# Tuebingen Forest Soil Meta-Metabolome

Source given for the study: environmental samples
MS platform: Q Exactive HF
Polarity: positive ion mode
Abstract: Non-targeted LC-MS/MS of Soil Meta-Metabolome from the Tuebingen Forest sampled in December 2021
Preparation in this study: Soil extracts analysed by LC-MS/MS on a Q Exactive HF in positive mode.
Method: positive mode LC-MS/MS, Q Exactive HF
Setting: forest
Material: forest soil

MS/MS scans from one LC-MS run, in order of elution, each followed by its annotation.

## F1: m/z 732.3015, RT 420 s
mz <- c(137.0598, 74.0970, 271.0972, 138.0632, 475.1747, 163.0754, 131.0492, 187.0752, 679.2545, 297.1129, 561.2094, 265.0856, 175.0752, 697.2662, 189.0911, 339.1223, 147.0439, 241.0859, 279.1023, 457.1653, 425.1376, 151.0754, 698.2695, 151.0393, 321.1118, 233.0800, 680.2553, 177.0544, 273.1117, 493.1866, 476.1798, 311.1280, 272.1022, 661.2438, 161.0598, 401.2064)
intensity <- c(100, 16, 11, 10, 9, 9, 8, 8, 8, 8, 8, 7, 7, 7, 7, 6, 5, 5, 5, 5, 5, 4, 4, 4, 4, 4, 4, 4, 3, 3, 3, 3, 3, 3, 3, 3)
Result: Likely formula C40H42O12 ([M+NH4]+, ion C40H46NO12+). Class: Furanoid lignans.
Peaks: 697.2662 C40H41O11+; 679.2545 C40H39O10+; 475.1747 C28H27O7+; 457.1653 C28H25O6+; 339.1223 C20H19O5+; 297.1129 C18H17O4+; 279.1023 C18H15O3+; 271.0972 C16H15O4+; 265.0856 C17H13O3+; 241.0859 C15H13O3+; 189.0911 C12H13O2+; 187.0752 C12H11O2+; 175.0752 C11H11O2+; 163.0754 C10H11O2+; 151.0754 C9H11O2+; 147.0439 C9H7O2+; 137.0598 C8H9O2+; 131.0492 C9H7O+

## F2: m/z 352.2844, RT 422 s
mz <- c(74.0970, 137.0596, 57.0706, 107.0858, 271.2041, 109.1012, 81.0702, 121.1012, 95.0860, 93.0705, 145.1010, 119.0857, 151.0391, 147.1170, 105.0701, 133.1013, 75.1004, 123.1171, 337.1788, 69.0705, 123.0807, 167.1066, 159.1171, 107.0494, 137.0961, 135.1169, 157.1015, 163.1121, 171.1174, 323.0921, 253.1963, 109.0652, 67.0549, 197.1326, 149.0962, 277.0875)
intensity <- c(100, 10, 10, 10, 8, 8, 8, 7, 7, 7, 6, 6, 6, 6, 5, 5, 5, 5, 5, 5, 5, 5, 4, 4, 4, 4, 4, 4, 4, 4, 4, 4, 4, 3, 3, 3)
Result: The ion is C21H38NO3+.
Peaks: 167.1066 C10H15O2+; 157.1015 C12H13+; 151.0391 C8H7O3+; 137.0961 C9H13O+; 137.0596 C8H9O2+; 135.1169 C10H15+; 123.1171 C9H15+; 123.0807 C8H11O+; 119.0857 C9H11+; 109.1012 C8H13+; 107.0858 C8H11+; 107.0494 C7H7O+; 105.0701 C8H9+; 95.0860 C7H11+; 93.0705 C7H9+; 81.0702 C6H9+; 69.0705 C5H9+; 57.0706 C4H9+

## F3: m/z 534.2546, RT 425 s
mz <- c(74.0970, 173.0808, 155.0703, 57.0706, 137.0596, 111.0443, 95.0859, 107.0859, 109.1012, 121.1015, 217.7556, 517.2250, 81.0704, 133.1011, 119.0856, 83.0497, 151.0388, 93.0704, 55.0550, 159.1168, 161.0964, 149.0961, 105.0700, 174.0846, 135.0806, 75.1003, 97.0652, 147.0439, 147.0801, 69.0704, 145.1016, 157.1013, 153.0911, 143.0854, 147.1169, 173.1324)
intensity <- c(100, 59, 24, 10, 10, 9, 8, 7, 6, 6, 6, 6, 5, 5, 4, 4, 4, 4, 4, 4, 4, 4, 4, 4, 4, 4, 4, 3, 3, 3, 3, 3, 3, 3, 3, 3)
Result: Formula only (level 4): ion C24H40NO12+; adduct uncertain.
Peaks: 173.0808 C8H13O4+; 155.0703 C8H11O3+; 151.0388 C8H7O3+; 137.0596 C8H9O2+; 119.0856 C9H11+; 111.0443 C6H7O2+; 109.1012 C8H13+; 107.0859 C8H11+; 95.0859 C7H11+; 93.0704 C7H9+; 83.0497 C5H7O+; 81.0704 C6H9+; 57.0706 C4H9+; 55.0550 C4H7+

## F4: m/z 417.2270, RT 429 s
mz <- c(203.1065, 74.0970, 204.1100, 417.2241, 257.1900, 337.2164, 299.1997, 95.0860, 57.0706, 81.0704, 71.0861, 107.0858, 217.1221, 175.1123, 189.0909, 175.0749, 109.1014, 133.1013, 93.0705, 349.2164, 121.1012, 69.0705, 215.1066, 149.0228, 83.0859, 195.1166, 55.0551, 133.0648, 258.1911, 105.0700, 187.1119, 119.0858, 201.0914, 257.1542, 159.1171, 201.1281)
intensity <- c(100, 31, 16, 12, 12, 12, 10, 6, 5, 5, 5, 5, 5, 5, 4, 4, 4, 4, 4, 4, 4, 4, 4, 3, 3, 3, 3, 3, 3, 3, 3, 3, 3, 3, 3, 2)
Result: Likely formula C24H32O6 ([M+H]+, ion C24H33O6+).
Peaks: 417.2241 C24H33O6+ (precursor); 337.2164 C23H29O2+; 257.1900 C18H25O+; 217.1221 C14H17O2+; 203.1065 C13H15O2+; 189.0909 C12H13O2+; 175.1123 C12H15O+; 175.0749 C11H11O2+; 109.1014 C8H13+; 107.0858 C8H11+; 95.0860 C7H11+; 81.0704 C6H9+; 71.0861 C5H11+; 57.0706 C4H9+

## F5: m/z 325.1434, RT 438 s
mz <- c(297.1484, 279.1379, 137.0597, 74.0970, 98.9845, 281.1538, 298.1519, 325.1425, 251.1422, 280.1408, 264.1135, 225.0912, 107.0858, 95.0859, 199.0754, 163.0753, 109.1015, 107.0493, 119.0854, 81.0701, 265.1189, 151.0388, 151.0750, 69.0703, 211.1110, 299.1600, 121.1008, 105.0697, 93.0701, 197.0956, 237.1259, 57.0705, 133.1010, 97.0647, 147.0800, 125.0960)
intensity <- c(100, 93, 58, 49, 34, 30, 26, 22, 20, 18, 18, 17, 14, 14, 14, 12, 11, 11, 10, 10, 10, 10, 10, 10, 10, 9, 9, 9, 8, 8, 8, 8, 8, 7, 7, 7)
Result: The ion is C20H21O4+.
Peaks: 325.1425 C20H21O4+ (precursor); 297.1484 C19H21O3+; 281.1538 C19H21O2+; 279.1379 C19H19O2+; 225.0912 C15H13O2+; 199.0754 C13H11O2+; 197.0956 C14H13O+; 163.0753 C10H11O2+; 151.0750 C9H11O2+; 151.0388 C8H7O3+; 137.0597 C8H9O2+; 125.0960 C8H13O+; 119.0854 C9H11+; 109.1015 C8H13+; 107.0858 C8H11+; 107.0493 C7H7O+; 105.0697 C8H9+; 97.0647 C6H9O+; 95.0859 C7H11+; 93.0701 C7H9+; 81.0701 C6H9+; 69.0703 C5H9+; 57.0705 C4H9+

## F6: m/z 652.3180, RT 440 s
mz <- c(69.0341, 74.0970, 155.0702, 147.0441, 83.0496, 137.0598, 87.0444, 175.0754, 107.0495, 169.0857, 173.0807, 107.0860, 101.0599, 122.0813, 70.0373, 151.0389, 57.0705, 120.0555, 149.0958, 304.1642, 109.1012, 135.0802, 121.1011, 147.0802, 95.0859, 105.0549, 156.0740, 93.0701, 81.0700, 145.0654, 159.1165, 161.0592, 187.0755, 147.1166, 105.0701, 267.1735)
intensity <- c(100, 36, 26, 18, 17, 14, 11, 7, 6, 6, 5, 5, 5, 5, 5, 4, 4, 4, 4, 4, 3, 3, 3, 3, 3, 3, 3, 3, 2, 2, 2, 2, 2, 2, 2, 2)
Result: The ion is C29H50NO15+. Another ion of the same compound would help confirm this.
Peaks: 175.0754 C11H11O2+; 173.0807 C8H13O4+; 169.0857 C9H13O3+; 155.0702 C8H11O3+; 151.0389 C8H7O3+; 147.0441 C9H7O2+; 137.0598 C8H9O2+; 107.0860 C8H11+; 107.0495 C7H7O+; 101.0599 C5H9O2+; 87.0444 C4H7O2+; 83.0496 C5H7O+; 69.0341 C4H5O+; 57.0705 C4H9+

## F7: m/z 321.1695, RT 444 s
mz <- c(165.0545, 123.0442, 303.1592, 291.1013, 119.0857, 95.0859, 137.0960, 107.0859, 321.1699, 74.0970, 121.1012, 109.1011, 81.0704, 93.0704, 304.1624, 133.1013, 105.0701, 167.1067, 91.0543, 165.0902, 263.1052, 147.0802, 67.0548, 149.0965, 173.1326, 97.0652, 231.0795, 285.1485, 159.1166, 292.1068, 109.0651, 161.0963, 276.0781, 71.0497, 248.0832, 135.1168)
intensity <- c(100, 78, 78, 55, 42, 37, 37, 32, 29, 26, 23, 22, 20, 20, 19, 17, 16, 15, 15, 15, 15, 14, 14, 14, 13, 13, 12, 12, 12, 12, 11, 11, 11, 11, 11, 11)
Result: Likely formula C18H24O5 ([M+H]+, ion C18H25O5+).
Peaks: 321.1699 C18H25O5+ (precursor); 303.1592 C18H23O4+; 285.1485 C18H21O3+; 173.1326 C13H17+; 167.1067 C10H15O2+; 165.0545 C9H9O3+; 161.0963 C11H13O+; 137.0960 C9H13O+; 135.1168 C10H15+; 123.0442 C7H7O2+; 119.0857 C9H11+; 109.1011 C8H13+; 109.0651 C7H9O+; 107.0859 C8H11+; 105.0701 C8H9+; 97.0652 C6H9O+; 95.0859 C7H11+; 93.0704 C7H9+; 91.0543 C7H7+; 81.0704 C6H9+; 71.0497 C4H7O+; 67.0548 C5H7+

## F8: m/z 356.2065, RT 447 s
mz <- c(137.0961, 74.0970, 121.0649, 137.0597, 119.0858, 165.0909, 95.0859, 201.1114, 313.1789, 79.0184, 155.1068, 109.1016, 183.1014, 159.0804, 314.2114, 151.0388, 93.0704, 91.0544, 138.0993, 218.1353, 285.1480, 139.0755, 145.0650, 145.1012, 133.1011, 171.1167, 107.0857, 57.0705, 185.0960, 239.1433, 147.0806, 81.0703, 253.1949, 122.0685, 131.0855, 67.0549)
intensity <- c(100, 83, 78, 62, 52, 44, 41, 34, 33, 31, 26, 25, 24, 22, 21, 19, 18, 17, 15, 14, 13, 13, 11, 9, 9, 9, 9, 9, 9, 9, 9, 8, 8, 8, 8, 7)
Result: The ion is C18H30NO6+.
Peaks: 285.1480 C18H21O3+; 239.1433 C17H19O+; 185.0960 C13H13O+; 183.1014 C10H15O3+; 171.1167 C13H15+; 165.0909 C10H13O2+; 159.0804 C11H11O+; 155.1068 C9H15O2+; 151.0388 C8H7O3+; 145.0650 C10H9O+; 139.0755 C8H11O2+; 137.0961 C9H13O+; 137.0597 C8H9O2+; 121.0649 C8H9O+; 119.0858 C9H11+; 109.1016 C8H13+; 107.0857 C8H11+; 95.0859 C7H11+; 93.0704 C7H9+; 91.0544 C7H7+; 81.0703 C6H9+; 79.0184 C5H3O+; 67.0549 C5H7+; 57.0705 C4H9+

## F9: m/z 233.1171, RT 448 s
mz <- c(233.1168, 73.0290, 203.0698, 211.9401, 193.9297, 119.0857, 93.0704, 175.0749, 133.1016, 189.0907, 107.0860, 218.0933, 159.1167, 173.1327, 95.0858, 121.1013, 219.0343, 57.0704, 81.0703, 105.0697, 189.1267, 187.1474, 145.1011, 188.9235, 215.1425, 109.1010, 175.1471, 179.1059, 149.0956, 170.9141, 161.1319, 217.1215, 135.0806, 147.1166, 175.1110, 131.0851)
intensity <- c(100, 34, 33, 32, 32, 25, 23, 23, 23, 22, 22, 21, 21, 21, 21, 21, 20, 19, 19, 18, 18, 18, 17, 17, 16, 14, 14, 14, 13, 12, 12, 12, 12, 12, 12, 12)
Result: The ion is C14H17O3+.
Peaks: 233.1168 C14H17O3+ (precursor); 218.0933 C13H14O3+•; 203.0698 C12H11O3+; 189.1267 C13H17O+; 189.0907 C12H13O2+; 175.0749 C11H11O2+; 161.1319 C12H17+; 135.0806 C9H11O+; 119.0857 C9H11+; 109.1010 C8H13+; 107.0860 C8H11+; 105.0697 C8H9+; 95.0858 C7H11+; 93.0704 C7H9+; 81.0703 C6H9+; 73.0290 C3H5O2+; 57.0704 C4H9+

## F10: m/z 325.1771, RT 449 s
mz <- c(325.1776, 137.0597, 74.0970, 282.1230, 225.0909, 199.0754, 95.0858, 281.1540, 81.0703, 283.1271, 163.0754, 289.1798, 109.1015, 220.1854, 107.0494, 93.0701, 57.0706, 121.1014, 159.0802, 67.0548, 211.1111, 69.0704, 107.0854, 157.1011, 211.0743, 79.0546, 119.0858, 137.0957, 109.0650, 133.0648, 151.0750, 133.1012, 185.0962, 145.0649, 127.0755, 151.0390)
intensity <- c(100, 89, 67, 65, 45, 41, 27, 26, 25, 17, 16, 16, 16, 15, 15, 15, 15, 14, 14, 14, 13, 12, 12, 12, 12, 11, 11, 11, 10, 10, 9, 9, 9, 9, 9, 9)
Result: The ion is C19H26NaO3+. Another ion of the same compound would help confirm this.
Peaks: 325.1776 C19H26NaO3+ (precursor); 289.1798 C18H25O3+; 282.1230 C16H19NaO3+•; 211.1111 C15H15O+; 199.0754 C13H11O2+; 185.0962 C13H13O+; 163.0754 C10H11O2+; 159.0802 C11H11O+; 157.1011 C12H13+; 151.0750 C9H11O2+; 151.0390 C8H7O3+; 145.0649 C10H9O+; 137.0957 C9H13O+; 137.0597 C8H9O2+; 133.0648 C9H9O+; 127.0755 C7H11O2+; 119.0858 C9H11+; 109.1015 C8H13+; 109.0650 C7H9O+; 107.0854 C8H11+; 107.0494 C7H7O+; 95.0858 C7H11+; 93.0701 C7H9+; 81.0703 C6H9+; 79.0546 C6H7+; 69.0704 C5H9+; 67.0548 C5H7+; 57.0706 C4H9+

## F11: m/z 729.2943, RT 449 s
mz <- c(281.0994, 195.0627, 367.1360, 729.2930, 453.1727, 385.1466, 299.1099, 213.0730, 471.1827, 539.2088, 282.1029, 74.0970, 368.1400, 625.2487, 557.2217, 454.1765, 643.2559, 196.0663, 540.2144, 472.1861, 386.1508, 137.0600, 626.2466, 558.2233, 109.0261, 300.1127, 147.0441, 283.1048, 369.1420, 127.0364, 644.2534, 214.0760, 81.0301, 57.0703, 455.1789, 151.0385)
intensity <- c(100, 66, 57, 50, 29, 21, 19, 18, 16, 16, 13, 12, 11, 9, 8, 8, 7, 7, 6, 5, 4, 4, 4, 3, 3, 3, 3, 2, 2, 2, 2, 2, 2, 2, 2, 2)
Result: Likely formula C32H50O17 ([M+Na]+, ion C32H50NaO17+). Class: Carboxylic acids and derivatives.
Peaks: 729.2930 C32H50NaO17+ (precursor); 557.2217 C24H38NaO13+; 453.1727 C20H30NaO10+; 385.1466 C16H26NaO9+; 367.1360 C16H24NaO8+; 299.1099 C12H20NaO7+; 281.0994 C12H18NaO6+; 213.0730 C8H14NaO5+; 195.0627 C8H12NaO4+; 137.0600 C8H9O2+
Candidates for C32H50O17 [M+Na]+, with the chance of each: CC(O)CC(=O)OC(C)CC(=O)OC(C)CC(=O)OC(C)CC(=O)OC(C)CC(=O)OC(C)CC(=O)OC(C)CC(=O)OC(C)CC(=O)O (in silico): 0.23; not listed: 0.77

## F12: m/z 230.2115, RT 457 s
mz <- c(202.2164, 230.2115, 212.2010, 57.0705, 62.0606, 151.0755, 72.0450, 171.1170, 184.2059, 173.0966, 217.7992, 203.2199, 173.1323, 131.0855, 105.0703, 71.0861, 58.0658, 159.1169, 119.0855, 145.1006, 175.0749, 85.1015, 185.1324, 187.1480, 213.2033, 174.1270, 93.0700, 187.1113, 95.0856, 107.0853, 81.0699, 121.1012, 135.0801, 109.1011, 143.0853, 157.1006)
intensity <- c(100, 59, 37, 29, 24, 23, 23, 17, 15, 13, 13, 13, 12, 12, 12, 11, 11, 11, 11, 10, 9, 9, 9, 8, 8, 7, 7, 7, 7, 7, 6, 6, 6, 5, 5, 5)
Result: The ion is C13H28NO2+.
Peaks: 230.2115 C13H28NO2+ (precursor); 212.2010 C13H26NO+; 202.2164 C12H28NO+; 184.2059 C12H26N+; 119.0855 C9H11+; 109.1011 C8H13+; 107.0853 C8H11+; 105.0703 C8H9+; 95.0856 C7H11+; 93.0700 C7H9+; 85.1015 C6H13+; 81.0699 C6H9+; 72.0450 C3H6NO+; 71.0861 C5H11+; 62.0606 C2H8NO+; 58.0658 C3H8N+; 57.0705 C4H9+
Candidates for C13H27NO2 [M+H]+, with the chance of each: N-(2-hydroxyethyl)undecanamide, CCCCCCCCCCC(=O)NCCO: 0.19; not listed: 0.81

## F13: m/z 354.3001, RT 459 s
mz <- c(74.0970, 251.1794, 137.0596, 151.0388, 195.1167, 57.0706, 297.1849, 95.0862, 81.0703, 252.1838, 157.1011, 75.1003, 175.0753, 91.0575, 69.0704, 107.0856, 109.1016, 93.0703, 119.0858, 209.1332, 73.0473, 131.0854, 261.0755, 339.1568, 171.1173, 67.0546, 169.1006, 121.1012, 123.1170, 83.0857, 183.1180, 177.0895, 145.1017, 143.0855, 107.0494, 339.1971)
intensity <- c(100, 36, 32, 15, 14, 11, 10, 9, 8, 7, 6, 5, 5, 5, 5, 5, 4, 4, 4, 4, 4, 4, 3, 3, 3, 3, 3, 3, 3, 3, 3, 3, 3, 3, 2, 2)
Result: The ion is C21H40NO3+.
Peaks: 157.1011 C12H13+; 137.0596 C8H9O2+; 109.1016 C8H13+; 107.0856 C8H11+; 95.0862 C7H11+; 93.0703 C7H9+; 81.0703 C6H9+; 69.0704 C5H9+; 57.0706 C4H9+

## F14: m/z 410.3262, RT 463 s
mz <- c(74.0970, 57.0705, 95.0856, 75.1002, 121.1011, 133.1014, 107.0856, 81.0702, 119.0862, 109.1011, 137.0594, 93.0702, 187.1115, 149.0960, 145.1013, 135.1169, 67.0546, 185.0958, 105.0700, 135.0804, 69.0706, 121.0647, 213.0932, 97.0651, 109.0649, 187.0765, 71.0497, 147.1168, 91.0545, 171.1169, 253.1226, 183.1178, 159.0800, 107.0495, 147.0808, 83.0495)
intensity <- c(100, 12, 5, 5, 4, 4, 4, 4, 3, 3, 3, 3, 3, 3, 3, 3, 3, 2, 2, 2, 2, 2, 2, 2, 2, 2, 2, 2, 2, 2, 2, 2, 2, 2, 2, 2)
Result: The ion is C24H44NO4+.
Peaks: 95.0856 C7H11+; 57.0705 C4H9+

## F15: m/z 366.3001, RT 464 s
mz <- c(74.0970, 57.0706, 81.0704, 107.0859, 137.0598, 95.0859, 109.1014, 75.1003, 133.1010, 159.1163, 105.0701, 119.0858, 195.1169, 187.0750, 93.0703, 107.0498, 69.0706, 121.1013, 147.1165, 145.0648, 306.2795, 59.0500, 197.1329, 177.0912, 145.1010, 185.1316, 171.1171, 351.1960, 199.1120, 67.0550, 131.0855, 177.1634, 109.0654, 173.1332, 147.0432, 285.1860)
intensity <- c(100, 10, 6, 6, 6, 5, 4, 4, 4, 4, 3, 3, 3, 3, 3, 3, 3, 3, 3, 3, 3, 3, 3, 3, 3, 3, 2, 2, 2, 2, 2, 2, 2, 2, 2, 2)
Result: The ion is C22H40NO3+.
Peaks: 137.0598 C8H9O2+; 109.1014 C8H13+; 107.0859 C8H11+; 95.0859 C7H11+; 81.0704 C6H9+; 74.0970 C4H12N+; 57.0706 C4H9+

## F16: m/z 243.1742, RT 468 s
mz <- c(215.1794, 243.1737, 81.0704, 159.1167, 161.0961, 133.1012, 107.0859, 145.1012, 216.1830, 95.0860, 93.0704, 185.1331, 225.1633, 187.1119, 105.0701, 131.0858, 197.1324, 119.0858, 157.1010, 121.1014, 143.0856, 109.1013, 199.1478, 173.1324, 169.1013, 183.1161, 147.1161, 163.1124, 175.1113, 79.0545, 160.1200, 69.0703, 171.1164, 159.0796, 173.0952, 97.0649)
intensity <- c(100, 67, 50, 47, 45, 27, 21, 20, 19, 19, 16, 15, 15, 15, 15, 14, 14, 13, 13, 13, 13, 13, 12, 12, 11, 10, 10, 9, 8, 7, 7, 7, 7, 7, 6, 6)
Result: The ion is C17H23O+.
Peaks: 243.1737 C17H23O+ (precursor); 225.1633 C17H21+; 215.1794 C16H23+; 199.1478 C15H19+; 197.1324 C15H17+; 187.1119 C13H15O+; 185.1331 C14H17+; 175.1113 C12H15O+; 173.1324 C13H17+; 171.1164 C13H15+; 169.1013 C13H13+; 163.1124 C11H15O+; 161.0961 C11H13O+; 157.1010 C12H13+; 143.0856 C11H11+; 119.0858 C9H11+; 109.1013 C8H13+; 107.0859 C8H11+; 105.0701 C8H9+; 97.0649 C6H9O+; 95.0860 C7H11+; 93.0704 C7H9+; 81.0704 C6H9+; 79.0545 C6H7+; 69.0703 C5H9+

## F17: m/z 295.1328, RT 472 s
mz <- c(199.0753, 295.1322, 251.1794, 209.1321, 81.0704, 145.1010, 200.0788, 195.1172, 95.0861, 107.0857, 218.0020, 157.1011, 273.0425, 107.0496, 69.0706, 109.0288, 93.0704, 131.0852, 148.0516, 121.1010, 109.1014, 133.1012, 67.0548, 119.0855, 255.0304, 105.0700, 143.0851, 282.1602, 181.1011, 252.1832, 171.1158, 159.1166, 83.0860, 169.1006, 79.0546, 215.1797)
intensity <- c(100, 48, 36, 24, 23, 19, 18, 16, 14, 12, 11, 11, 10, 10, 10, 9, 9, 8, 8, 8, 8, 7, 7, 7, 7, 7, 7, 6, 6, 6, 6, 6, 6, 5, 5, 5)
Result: The ion is C19H19O3+.
Peaks: 295.1322 C19H19O3+ (precursor); 209.1321 C16H17+; 199.0753 C13H11O2+; 195.1172 C15H15+; 181.1011 C14H13+; 169.1006 C13H13+; 157.1011 C12H13+; 143.0851 C11H11+; 119.0855 C9H11+; 109.1014 C8H13+; 109.0288 C6H5O2+; 107.0857 C8H11+; 107.0496 C7H7O+; 105.0700 C8H9+; 95.0861 C7H11+; 93.0704 C7H9+; 83.0860 C6H11+; 81.0704 C6H9+; 79.0546 C6H7+; 69.0706 C5H9+; 67.0548 C5H7+

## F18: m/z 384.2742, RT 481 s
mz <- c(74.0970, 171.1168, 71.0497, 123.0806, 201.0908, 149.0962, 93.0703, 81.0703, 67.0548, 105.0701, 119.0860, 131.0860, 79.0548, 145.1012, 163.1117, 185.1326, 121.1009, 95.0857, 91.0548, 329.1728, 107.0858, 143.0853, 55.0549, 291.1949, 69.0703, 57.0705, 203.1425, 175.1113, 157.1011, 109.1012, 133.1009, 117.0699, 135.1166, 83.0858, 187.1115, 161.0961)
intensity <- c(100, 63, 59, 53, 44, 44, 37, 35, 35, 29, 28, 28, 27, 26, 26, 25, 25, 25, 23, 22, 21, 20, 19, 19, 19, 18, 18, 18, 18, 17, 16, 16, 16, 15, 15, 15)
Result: The ion is C21H38NO5+.
Peaks: 203.1425 C14H19O+; 201.0908 C13H13O2+; 187.1115 C13H15O+; 185.1326 C14H17+; 175.1113 C12H15O+; 171.1168 C13H15+; 163.1117 C11H15O+; 161.0961 C11H13O+; 157.1011 C12H13+; 143.0853 C11H11+; 135.1166 C10H15+; 123.0806 C8H11O+; 119.0860 C9H11+; 117.0699 C9H9+; 109.1012 C8H13+; 107.0858 C8H11+; 105.0701 C8H9+; 95.0857 C7H11+; 93.0703 C7H9+; 91.0548 C7H7+; 83.0858 C6H11+; 81.0703 C6H9+; 79.0548 C6H7+; 71.0497 C4H7O+; 69.0703 C5H9+; 67.0548 C5H7+; 57.0705 C4H9+; 55.0549 C4H7+
